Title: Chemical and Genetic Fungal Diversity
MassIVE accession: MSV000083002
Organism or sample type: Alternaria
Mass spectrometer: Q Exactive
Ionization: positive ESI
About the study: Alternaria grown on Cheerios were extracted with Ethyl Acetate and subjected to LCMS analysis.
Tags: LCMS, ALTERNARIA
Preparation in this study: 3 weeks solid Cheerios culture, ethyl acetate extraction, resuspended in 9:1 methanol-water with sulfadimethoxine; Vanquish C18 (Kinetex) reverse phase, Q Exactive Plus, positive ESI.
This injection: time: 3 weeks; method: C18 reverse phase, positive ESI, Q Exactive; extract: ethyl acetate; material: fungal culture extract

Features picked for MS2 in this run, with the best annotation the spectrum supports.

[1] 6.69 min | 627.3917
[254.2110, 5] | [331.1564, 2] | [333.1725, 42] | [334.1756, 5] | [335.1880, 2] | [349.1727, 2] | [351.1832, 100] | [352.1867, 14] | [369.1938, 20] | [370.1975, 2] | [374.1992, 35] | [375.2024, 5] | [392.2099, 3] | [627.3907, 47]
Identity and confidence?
No annotation.

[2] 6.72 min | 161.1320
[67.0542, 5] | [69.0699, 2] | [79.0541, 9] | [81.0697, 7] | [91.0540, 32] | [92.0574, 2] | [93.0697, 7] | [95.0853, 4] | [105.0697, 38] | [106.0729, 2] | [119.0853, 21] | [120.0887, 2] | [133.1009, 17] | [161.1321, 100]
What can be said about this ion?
Composition C12H17+; not identified further.
Peak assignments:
- 161.1321 = C12H17+ (precursor)
- 133.1009 = C10H13+ loss of C2H4
- 119.0853 = C9H11+ loss of C3H6
- 105.0697 = C8H9+ loss of C4H8
- 95.0853 = C7H11+ loss of C5H6
- 93.0697 = C7H9+ loss of C5H8
- 91.0540 = C7H7+ loss of C5H10
- 81.0697 = C6H9+ loss of C6H8
- 79.0541 = C6H7+ loss of C6H10
- 69.0699 = C5H9+ loss of C7H8
- 67.0542 = C5H7+ loss of C7H10

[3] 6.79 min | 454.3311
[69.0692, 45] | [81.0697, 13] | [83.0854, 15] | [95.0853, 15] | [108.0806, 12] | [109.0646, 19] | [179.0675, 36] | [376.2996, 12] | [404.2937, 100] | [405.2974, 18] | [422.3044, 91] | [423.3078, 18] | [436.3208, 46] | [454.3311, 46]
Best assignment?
Level 4: C29H44NO3+.
Peak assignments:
- 454.3311 = C29H44NO3+ (precursor)
- 436.3208 = C29H42NO2+ loss of H2O
- 422.3044 = C28H40NO2+ loss of CH4O
- 404.2937 = C28H38NO+ loss of CH6O2
- 376.2996 = C27H38N+ loss of C2H6O3
- 109.0646 = C7H9O+
- 108.0806 = C7H10N+
- 95.0853 = C7H11+
- 83.0854 = C6H11+
- 81.0697 = C6H9+
- 69.0692 = C5H9+

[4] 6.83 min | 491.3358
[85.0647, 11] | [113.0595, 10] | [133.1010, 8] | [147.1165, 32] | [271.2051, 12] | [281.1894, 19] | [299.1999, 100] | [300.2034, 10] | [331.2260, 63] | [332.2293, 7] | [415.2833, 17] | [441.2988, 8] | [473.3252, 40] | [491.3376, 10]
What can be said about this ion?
Composition C29H47O6+; not identified further.
Peak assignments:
- 491.3376 = C29H47O6+ (precursor)
- 473.3252 = C29H45O5+ loss of H2O
- 441.2988 = C28H41O4+ loss of CH6O2
- 415.2833 = C26H39O4+ loss of C3H8O2
- 331.2260 = C21H31O3+
- 299.1999 = C20H27O2+
- 271.2051 = C19H27O+
- 147.1165 = C11H15+
- 133.1010 = C10H13+
- 113.0595 = C6H9O2+
- 85.0647 = C5H9O+

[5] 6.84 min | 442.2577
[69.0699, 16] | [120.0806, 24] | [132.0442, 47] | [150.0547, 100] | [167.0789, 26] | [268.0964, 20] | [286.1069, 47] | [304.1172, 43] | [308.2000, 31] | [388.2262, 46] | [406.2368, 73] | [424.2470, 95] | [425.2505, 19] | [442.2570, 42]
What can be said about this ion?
Composition C26H36NO5+; not identified further.
Peak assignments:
- 442.2570 = C26H36NO5+ (precursor)
- 424.2470 = C26H34NO4+ loss of H2O
- 406.2368 = C26H32NO3+ loss of 2 H2O
- 388.2262 = C26H30NO2+ loss of 3 H2O
- 308.2000 = C21H26NO+
- 304.1172 = C16H18NO5+
- 286.1069 = C16H16NO4+
- 268.0964 = C16H14NO3+
- 150.0547 = C8H8NO2+
- 132.0442 = C8H6NO+
- 120.0806 = C8H10N+
- 69.0699 = C5H9+

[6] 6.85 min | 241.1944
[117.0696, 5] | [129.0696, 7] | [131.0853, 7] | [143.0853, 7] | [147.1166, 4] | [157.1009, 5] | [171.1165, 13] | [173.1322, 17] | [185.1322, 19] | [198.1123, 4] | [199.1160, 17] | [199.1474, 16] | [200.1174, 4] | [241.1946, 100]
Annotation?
Composition C18H25+; not identified further.
Peak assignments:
- 241.1946 = C18H25+ (precursor)
- 199.1474 = C15H19+ loss of C3H6
- 185.1322 = C14H17+ loss of C4H8
- 173.1322 = C13H17+ loss of C5H8
- 171.1165 = C13H15+ loss of C5H10
- 157.1009 = C12H13+ loss of C6H12
- 147.1166 = C11H15+ loss of C7H10
- 143.0853 = C11H11+ loss of C7H14
- 131.0853 = C10H11+
- 129.0696 = C10H9+
- 117.0696 = C9H9+

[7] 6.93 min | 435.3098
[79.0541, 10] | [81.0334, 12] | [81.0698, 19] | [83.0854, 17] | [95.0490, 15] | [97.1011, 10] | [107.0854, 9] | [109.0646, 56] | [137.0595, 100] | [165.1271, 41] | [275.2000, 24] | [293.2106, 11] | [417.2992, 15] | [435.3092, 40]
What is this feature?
Best ion formula, uncertain: C26H43O5+.
Peak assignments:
- 435.3092 = C26H43O5+ (precursor)
- 417.2992 = C26H41O4+ loss of H2O
- 293.2106 = C18H29O3+
- 275.2000 = C18H27O2+
- 165.1271 = C11H17O+
- 137.0595 = C8H9O2+
- 109.0646 = C7H9O+
- 107.0854 = C8H11+
- 97.1011 = C7H13+
- 95.0490 = C6H7O+
- 83.0854 = C6H11+
- 81.0698 = C6H9+
- 81.0334 = C5H5O+
- 79.0541 = C6H7+

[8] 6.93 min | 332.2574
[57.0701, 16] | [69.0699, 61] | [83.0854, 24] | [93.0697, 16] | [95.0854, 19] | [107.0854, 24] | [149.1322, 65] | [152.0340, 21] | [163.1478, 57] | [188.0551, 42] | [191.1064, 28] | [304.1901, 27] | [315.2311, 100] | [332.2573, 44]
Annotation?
Composition C21H34NO2+; not identified further.
Peak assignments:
- 332.2573 = C21H34NO2+ (precursor)
- 315.2311 = C21H31O2+ loss of NH3
- 191.1064 = C12H15O2+
- 163.1478 = C12H19+
- 149.1322 = C11H17+
- 107.0854 = C8H11+
- 95.0854 = C7H11+
- 93.0697 = C7H9+
- 83.0854 = C6H11+
- 69.0699 = C5H9+
- 57.0701 = C4H9+

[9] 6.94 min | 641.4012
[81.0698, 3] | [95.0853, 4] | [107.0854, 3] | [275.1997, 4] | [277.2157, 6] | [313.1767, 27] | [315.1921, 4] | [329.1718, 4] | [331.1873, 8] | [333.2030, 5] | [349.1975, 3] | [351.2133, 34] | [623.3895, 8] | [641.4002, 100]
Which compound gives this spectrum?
Ion C36H58NaO8+, likely [M+Na]+ of C36H58O8; structure open.
Peak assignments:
- 641.4002 = C36H58NaO8+ (precursor)
- 623.3895 = C36H56NaO7+ loss of H2O
- 351.2133 = C18H32NaO5+
- 349.1975 = C18H30NaO5+
- 333.2030 = C18H30NaO4+
- 331.1873 = C18H28NaO4+
- 329.1718 = C18H26NaO4+
- 315.1921 = C18H28NaO3+
- 313.1767 = C18H26NaO3+
- 277.2157 = C18H29O2+
- 275.1997 = C18H27O2+
- 107.0854 = C8H11+
- 95.0853 = C7H11+
- 81.0698 = C6H9+

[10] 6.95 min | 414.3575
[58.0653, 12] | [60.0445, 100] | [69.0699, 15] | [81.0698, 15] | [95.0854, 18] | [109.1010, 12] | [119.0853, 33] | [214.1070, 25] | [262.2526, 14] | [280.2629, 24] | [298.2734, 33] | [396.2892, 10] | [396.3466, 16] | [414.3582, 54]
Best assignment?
Composition C24H48NO4+; not identified further.
Peak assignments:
- 414.3582 = C24H48NO4+ (precursor)
- 396.3466 = C24H46NO3+ loss of H2O
- 298.2734 = C18H36NO2+
- 280.2629 = C18H34NO+
- 119.0853 = C9H11+
- 109.1010 = C8H13+
- 95.0854 = C7H11+
- 81.0698 = C6H9+
- 69.0699 = C5H9+
- 60.0445 = C2H6NO+
- 58.0653 = C3H8N+

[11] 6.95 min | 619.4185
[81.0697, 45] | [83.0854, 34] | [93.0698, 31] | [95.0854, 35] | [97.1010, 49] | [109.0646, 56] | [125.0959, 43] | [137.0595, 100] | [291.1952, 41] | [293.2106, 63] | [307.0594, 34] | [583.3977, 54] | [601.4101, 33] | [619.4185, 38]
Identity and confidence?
Ion C36H59O8+, likely [M+H]+ of C36H58O8; structure open.
Peak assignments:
- 619.4185 = C36H59O8+ (precursor)
- 601.4101 = C36H57O7+ loss of H2O
- 583.3977 = C36H55O6+ loss of 2 H2O
- 293.2106 = C18H29O3+
- 291.1952 = C18H27O3+
- 137.0595 = C8H9O2+
- 125.0959 = C8H13O+
- 109.0646 = C7H9O+
- 97.1010 = C7H13+
- 95.0854 = C7H11+
- 93.0698 = C7H9+
- 83.0854 = C6H11+
- 81.0697 = C6H9+

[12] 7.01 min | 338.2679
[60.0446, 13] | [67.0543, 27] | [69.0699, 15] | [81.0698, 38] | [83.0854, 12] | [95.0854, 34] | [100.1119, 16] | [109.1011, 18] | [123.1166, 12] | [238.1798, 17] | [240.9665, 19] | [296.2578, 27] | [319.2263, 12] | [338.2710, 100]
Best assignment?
Not annotated.

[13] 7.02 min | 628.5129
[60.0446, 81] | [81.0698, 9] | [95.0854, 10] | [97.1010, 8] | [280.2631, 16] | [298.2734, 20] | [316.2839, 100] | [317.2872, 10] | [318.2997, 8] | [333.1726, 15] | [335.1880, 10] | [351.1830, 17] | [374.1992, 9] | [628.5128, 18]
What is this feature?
Ion C36H70NO7+, likely [M+H]+ of C36H69NO7; structure open.
Peak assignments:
- 628.5128 = C36H70NO7+ (precursor)
- 318.2997 = C18H40NO3+
- 316.2839 = C18H38NO3+
- 298.2734 = C18H36NO2+
- 280.2631 = C18H34NO+
- 97.1010 = C7H13+
- 95.0854 = C7H11+
- 81.0698 = C6H9+
- 60.0446 = C2H6NO+

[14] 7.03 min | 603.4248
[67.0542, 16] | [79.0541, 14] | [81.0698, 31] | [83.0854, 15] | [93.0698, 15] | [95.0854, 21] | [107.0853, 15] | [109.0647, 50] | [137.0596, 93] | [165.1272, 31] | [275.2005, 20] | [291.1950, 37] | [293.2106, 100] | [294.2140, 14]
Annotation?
Best ion formula, uncertain: C36H59O7+.
Peak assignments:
- 293.2106 = C18H29O3+
- 291.1950 = C18H27O3+
- 275.2005 = C18H27O2+
- 165.1272 = C11H17O+
- 137.0596 = C8H9O2+
- 109.0647 = C7H9O+
- 107.0853 = C8H11+
- 95.0854 = C7H11+
- 93.0698 = C7H9+
- 83.0854 = C6H11+
- 81.0698 = C6H9+
- 79.0541 = C6H7+
- 67.0542 = C5H7+

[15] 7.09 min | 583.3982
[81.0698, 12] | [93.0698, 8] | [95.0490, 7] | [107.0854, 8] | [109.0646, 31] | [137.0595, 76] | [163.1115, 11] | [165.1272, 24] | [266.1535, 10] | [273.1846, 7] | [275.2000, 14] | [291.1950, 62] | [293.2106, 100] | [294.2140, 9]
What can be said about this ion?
Composition C36H55O6+; not identified further.
Peak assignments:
- 293.2106 = C18H29O3+
- 291.1950 = C18H27O3+
- 275.2000 = C18H27O2+
- 273.1846 = C18H25O2+
- 165.1272 = C11H17O+
- 163.1115 = C11H15O+
- 137.0595 = C8H9O2+
- 109.0646 = C7H9O+
- 107.0854 = C8H11+
- 95.0490 = C6H7O+
- 93.0698 = C7H9+
- 81.0698 = C6H9+

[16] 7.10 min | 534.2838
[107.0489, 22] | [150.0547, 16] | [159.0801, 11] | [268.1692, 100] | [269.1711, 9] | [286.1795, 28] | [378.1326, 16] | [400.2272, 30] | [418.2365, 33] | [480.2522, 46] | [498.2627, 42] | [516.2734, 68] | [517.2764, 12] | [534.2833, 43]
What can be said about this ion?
Composition C32H40NO6+; not identified further.
Peak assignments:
- 534.2833 = C32H40NO6+ (precursor)
- 516.2734 = C32H38NO5+ loss of H2O
- 498.2627 = C32H36NO4+ loss of 2 H2O
- 480.2522 = C32H34NO3+ loss of 3 H2O
- 418.2365 = C27H32NO3+
- 400.2272 = C27H30NO2+
- 378.1326 = C22H20NO5+
- 286.1795 = C18H24NO2+
- 268.1692 = C18H22NO+
- 159.0801 = C11H11O+
- 150.0547 = C8H8NO2+
- 107.0489 = C7H7O+

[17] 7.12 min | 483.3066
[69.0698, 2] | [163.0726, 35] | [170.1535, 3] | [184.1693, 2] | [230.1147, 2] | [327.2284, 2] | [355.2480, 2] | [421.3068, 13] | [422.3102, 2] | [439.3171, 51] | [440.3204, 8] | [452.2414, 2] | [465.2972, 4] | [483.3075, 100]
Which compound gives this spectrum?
Ion C28H44NaO5+, likely [M+Na]+ of C28H44O5; structure open.
Peak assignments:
- 483.3075 = C28H44NaO5+ (precursor)
- 465.2972 = C28H42NaO4+ loss of H2O
- 439.3171 = C27H44NaO3+ loss of CO2
- 421.3068 = C27H42NaO2+ loss of CH2O3
- 163.0726 = C8H12NaO2+
- 69.0698 = C5H9+

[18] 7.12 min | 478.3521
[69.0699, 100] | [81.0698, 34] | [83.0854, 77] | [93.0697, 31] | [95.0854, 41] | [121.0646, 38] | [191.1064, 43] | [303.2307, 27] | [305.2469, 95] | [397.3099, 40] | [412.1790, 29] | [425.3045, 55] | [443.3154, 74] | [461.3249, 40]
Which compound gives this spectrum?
Composition C28H48NO5+; not identified further.
Peak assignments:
- 461.3249 = C28H45O5+ loss of NH3
- 443.3154 = C28H43O4+ loss of H2O + NH3
- 425.3045 = C28H41O3+ loss of 2 H2O + NH3
- 397.3099 = C27H41O2+ loss of CH7NO3
- 305.2469 = C20H33O2+
- 303.2307 = C20H31O2+
- 191.1064 = C12H15O2+
- 121.0646 = C8H9O+
- 95.0854 = C7H11+
- 93.0697 = C7H9+
- 83.0854 = C6H11+
- 81.0698 = C6H9+
- 69.0699 = C5H9+

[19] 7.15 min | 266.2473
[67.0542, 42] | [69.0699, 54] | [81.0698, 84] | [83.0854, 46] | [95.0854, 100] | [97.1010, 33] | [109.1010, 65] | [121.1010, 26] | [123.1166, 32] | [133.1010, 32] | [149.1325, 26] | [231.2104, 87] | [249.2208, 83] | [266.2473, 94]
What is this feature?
Composition C17H32NO+; not identified further.
Peak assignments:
- 266.2473 = C17H32NO+ (precursor)
- 249.2208 = C17H29O+ loss of NH3
- 231.2104 = C17H27+ loss of H2O + NH3
- 149.1325 = C11H17+
- 133.1010 = C10H13+
- 123.1166 = C9H15+
- 109.1010 = C8H13+
- 97.1010 = C7H13+
- 95.0854 = C7H11+
- 83.0854 = C6H11+
- 81.0698 = C6H9+
- 69.0699 = C5H9+
- 67.0542 = C5H7+

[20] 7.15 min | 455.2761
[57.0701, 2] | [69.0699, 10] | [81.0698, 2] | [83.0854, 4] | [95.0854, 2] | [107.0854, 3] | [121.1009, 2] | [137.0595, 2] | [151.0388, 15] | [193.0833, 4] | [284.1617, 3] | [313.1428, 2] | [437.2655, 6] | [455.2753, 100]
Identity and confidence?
Ion C26H40NaO5+, likely [M+Na]+ of C26H40O5; structure open.
Peak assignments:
- 455.2753 = C26H40NaO5+ (precursor)
- 437.2655 = C26H38NaO4+ loss of H2O
- 284.1617 = C15H24O5+•
- 193.0833 = C9H14NaO3+
- 151.0388 = C8H7O3+
- 137.0595 = C8H9O2+
- 107.0854 = C8H11+
- 95.0854 = C7H11+
- 83.0854 = C6H11+
- 81.0698 = C6H9+
- 69.0699 = C5H9+
- 57.0701 = C4H9+

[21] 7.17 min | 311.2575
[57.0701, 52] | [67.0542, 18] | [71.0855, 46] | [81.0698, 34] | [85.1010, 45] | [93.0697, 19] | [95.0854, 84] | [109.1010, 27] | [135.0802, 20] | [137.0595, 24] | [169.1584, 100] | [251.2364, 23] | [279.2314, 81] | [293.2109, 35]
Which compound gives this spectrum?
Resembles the [M+H-H2O]+ spectrum of 8-hydroxy-8-(3-octyloxiran-2-yl)octanoic acid (CCCCCCCCC1OC1C(O)CCCCCCC(=O)O, m/z 297.2424); the precursor differs by +CH2. That gives C19H35O3+. The scaffold is a hypothesis.
Peak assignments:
- 279.2314 = C18H31O2+ loss of CH4O
- 251.2364 = C17H31O+ loss of C2H4O2
- 169.1584 = C11H21O+
- 109.1010 = C8H13+
- 95.0854 = C7H11+
- 93.0697 = C7H9+
- 85.1010 = C6H13+
- 81.0698 = C6H9+
- 71.0855 = C5H11+
- 67.0542 = C5H7+
- 57.0701 = C4H9+

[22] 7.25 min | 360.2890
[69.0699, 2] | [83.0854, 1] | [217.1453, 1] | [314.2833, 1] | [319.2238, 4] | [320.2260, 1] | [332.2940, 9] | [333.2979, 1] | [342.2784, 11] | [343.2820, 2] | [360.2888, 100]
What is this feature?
Composition C23H38NO2+; not identified further.
Peak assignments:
- 360.2888 = C23H38NO2+ (precursor)
- 342.2784 = C23H36NO+ loss of H2O
- 332.2940 = C22H38NO+ loss of CO
- 314.2833 = C22H36N+ loss of CH2O2
- 83.0854 = C6H11+
- 69.0699 = C5H9+

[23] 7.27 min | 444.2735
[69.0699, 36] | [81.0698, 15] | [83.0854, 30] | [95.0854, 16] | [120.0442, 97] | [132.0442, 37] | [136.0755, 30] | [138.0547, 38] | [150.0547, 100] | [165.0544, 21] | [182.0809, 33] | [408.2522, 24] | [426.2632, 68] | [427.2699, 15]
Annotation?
Composition C26H38NO5+; not identified further.
Peak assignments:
- 427.2699 = C26H37NO4+•
- 426.2632 = C26H36NO4+ loss of H2O
- 408.2522 = C26H34NO3+ loss of 2 H2O
- 182.0809 = C9H12NO3+
- 165.0544 = C9H9O3+
- 150.0547 = C8H8NO2+
- 138.0547 = C7H8NO2+
- 136.0755 = C8H10NO+
- 132.0442 = C8H6NO+
- 120.0442 = C7H6NO+
- 95.0854 = C7H11+
- 83.0854 = C6H11+
- 81.0698 = C6H9+
- 69.0699 = C5H9+

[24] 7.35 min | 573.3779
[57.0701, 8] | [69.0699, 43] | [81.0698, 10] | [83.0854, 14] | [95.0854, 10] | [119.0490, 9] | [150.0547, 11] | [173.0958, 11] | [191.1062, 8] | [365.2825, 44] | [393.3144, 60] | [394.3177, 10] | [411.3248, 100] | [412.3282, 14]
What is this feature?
Composition C34H53O7+; not identified further. Class: Steroids and steroid derivatives.
Peak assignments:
- 411.3248 = C28H43O2+
- 393.3144 = C28H41O+
- 365.2825 = C26H37O+
- 191.1062 = C12H15O2+
- 173.0958 = C12H13O+
- 119.0490 = C8H7O+
- 95.0854 = C7H11+
- 83.0854 = C6H11+
- 81.0698 = C6H9+
- 69.0699 = C5H9+
- 57.0701 = C4H9+

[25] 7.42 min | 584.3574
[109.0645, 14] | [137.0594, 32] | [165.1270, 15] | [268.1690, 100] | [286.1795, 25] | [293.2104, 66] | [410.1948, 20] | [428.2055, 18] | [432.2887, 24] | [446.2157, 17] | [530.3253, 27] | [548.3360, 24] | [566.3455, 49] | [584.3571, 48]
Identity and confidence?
Best ion formula, uncertain: C34H50NO7+.
Peak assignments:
- 584.3571 = C34H50NO7+ (precursor)
- 566.3455 = C34H48NO6+ loss of H2O
- 548.3360 = C34H46NO5+ loss of 2 H2O
- 530.3253 = C34H44NO4+ loss of 3 H2O
- 446.2157 = C24H32NO7+
- 432.2887 = C29H38NO2+
- 428.2055 = C24H30NO6+
- 410.1948 = C24H28NO5+
- 293.2104 = C18H29O3+
- 286.1795 = C18H24NO2+
- 268.1690 = C18H22NO+
- 165.1270 = C11H17O+
- 137.0594 = C8H9O2+
- 109.0645 = C7H9O+

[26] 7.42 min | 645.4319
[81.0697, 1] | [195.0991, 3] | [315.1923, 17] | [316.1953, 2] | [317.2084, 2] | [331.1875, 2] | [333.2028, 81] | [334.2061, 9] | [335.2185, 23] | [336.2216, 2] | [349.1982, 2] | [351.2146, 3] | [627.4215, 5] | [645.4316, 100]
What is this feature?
Ion C36H62NaO8+, likely [M+Na]+ of C36H62O8; structure open.
Peak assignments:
- 645.4316 = C36H62NaO8+ (precursor)
- 627.4215 = C36H60NaO7+ loss of H2O
- 335.2185 = C18H32NaO4+
- 333.2028 = C18H30NaO4+
- 315.1923 = C18H28NaO3+

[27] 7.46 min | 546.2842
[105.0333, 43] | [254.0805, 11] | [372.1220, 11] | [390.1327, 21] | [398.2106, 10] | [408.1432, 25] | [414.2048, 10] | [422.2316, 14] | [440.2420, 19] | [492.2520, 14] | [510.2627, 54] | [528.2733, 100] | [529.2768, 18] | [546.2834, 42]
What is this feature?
Best ion formula, uncertain: C33H40NO6+.
Peak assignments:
- 546.2834 = C33H40NO6+ (precursor)
- 528.2733 = C33H38NO5+ loss of H2O
- 510.2627 = C33H36NO4+ loss of 2 H2O
- 492.2520 = C33H34NO3+ loss of 3 H2O
- 440.2420 = C26H34NO5+
- 422.2316 = C26H32NO4+
- 414.2048 = C27H28NO3+
- 408.1432 = C23H22NO6+
- 398.2106 = C27H28NO2+
- 390.1327 = C23H20NO5+
- 372.1220 = C23H18NO4+
- 254.0805 = C15H12NO3+
- 105.0333 = C7H5O+

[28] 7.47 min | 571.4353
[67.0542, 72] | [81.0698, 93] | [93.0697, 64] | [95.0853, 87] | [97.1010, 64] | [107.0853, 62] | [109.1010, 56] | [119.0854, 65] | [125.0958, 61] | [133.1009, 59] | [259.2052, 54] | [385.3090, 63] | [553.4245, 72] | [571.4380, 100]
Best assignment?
Composition C36H59O5+; not identified further.
Peak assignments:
- 571.4380 = C36H59O5+ (precursor)
- 553.4245 = C36H57O4+ loss of H2O
- 385.3090 = C26H41O2+
- 259.2052 = C18H27O+
- 133.1009 = C10H13+
- 125.0958 = C8H13O+
- 119.0854 = C9H11+
- 109.1010 = C8H13+
- 107.0853 = C8H11+
- 97.1010 = C7H13+
- 95.0853 = C7H11+
- 93.0697 = C7H9+
- 81.0698 = C6H9+
- 67.0542 = C5H7+

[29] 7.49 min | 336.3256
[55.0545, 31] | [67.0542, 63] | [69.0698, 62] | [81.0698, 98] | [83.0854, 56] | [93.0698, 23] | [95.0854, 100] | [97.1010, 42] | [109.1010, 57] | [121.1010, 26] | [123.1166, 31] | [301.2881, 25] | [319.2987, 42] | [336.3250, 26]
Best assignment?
Composition C22H42NO+; not identified further.
Peak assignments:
- 336.3250 = C22H42NO+ (precursor)
- 319.2987 = C22H39O+ loss of NH3
- 301.2881 = C22H37+ loss of H2O + NH3
- 123.1166 = C9H15+
- 109.1010 = C8H13+
- 97.1010 = C7H13+
- 95.0854 = C7H11+
- 93.0698 = C7H9+
- 83.0854 = C6H11+
- 81.0698 = C6H9+
- 69.0698 = C5H9+
- 67.0542 = C5H7+
- 55.0545 = C4H7+

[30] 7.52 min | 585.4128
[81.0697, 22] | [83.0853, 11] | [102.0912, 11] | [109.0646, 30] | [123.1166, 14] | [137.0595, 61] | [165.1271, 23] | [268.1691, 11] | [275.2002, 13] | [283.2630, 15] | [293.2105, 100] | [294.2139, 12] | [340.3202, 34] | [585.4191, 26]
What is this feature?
Composition C36H57O6+; not identified further.
Peak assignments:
- 585.4191 = C36H57O6+ (precursor)
- 293.2105 = C18H29O3+
- 283.2630 = C18H35O2+
- 275.2002 = C18H27O2+
- 165.1271 = C11H17O+
- 137.0595 = C8H9O2+
- 123.1166 = C9H15+
- 109.0646 = C7H9O+
- 83.0853 = C6H11+
- 81.0697 = C6H9+

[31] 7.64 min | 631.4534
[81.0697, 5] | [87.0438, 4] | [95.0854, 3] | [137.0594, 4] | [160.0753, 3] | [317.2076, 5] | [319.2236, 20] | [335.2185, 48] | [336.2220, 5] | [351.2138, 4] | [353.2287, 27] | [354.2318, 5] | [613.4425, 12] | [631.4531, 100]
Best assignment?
Ion C36H64NaO7+, likely [M+Na]+ of C36H64O7; structure open.
Peak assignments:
- 631.4531 = C36H64NaO7+ (precursor)
- 613.4425 = C36H62NaO6+ loss of H2O
- 353.2287 = C18H34NaO5+
- 351.2138 = C18H32NaO5+
- 335.2185 = C18H32NaO4+
- 319.2236 = C18H32NaO3+
- 317.2076 = C18H30NaO3+
- 137.0594 = C8H9O2+
- 95.0854 = C7H11+
- 87.0438 = C4H7O2+
- 81.0697 = C6H9+

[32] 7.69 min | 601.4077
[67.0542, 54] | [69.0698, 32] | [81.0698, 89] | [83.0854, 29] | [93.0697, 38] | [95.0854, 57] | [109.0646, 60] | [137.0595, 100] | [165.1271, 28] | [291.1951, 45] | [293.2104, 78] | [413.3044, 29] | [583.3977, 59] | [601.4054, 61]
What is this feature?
Best ion formula, uncertain: C36H57O7+.
Peak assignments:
- 601.4054 = C36H57O7+ (precursor)
- 583.3977 = C36H55O6+ loss of H2O
- 413.3044 = C27H41O3+
- 293.2104 = C18H29O3+
- 291.1951 = C18H27O3+
- 165.1271 = C11H17O+
- 137.0595 = C8H9O2+
- 109.0646 = C7H9O+
- 95.0854 = C7H11+
- 93.0697 = C7H9+
- 83.0854 = C6H11+
- 81.0698 = C6H9+
- 69.0698 = C5H9+
- 67.0542 = C5H7+

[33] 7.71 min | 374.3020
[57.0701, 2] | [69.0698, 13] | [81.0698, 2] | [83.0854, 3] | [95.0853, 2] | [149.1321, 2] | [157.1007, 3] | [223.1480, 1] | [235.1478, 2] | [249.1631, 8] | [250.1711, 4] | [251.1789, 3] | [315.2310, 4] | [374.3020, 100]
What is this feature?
Composition C22H41NNaO2+; not identified further. This ion alone may not settle the call.
Peak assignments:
- 374.3020 = C22H41NNaO2+ (precursor)
- 157.1007 = C12H13+
- 149.1321 = C11H17+
- 95.0853 = C7H11+
- 83.0854 = C6H11+
- 81.0698 = C6H9+
- 69.0698 = C5H9+
- 57.0701 = C4H9+
